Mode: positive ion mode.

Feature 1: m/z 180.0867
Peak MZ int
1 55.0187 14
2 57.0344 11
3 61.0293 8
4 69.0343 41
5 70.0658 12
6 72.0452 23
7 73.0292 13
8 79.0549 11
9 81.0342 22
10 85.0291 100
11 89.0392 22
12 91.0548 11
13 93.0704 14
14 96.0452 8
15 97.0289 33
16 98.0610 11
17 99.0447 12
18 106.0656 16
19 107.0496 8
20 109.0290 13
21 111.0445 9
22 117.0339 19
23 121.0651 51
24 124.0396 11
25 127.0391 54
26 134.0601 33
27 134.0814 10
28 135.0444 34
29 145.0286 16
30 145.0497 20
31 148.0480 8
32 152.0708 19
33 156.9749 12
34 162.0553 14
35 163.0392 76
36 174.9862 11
Ion formula C6H14NO5+; adduct and structure open. Energy setting: 27.5.
Possible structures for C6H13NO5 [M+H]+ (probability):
- Kanosamine, NC(C(O)C=O)C(O)C(O)CO: 4%
- 2-amino-6-(hydroxymethyl)oxane-3,4,5-triol, NC1OC(CO)C(O)C(O)C1O: 4%
- 2-amino-3,4,5,6-tetrahydroxyhexanal, NC(C=O)C(O)C(O)C(O)CO: 3%
- other: 89%

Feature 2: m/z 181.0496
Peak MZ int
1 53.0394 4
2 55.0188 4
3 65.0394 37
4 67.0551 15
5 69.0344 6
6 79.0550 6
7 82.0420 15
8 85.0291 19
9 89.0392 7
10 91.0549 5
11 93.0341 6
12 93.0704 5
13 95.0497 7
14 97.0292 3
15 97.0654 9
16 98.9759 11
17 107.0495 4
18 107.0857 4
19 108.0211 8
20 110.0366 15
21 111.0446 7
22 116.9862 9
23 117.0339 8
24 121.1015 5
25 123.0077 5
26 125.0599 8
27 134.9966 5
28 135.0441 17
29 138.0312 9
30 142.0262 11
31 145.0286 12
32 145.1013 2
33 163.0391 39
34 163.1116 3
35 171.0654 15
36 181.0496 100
Ion formula C9H9O4+; adduct and structure open. Energy setting: 27.5.

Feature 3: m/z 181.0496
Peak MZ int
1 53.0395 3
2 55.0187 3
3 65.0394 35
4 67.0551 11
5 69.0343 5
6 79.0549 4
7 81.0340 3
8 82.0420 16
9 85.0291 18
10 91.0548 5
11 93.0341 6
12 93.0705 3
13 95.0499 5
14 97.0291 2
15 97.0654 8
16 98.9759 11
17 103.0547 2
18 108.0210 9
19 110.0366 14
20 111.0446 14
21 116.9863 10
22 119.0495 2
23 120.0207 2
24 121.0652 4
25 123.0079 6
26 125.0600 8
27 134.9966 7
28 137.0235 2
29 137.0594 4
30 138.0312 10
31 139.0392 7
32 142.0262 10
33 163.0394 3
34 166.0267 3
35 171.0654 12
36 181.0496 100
Ion formula C9H9O4+; adduct and structure open. Energy setting: 27.5.

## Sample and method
Organism listed for the study: Persicaria chinensis
MS platform: Q Exactive
Dataset: Reference metabolome of Persicaria chinensis, several tissues, redundant spectra removed
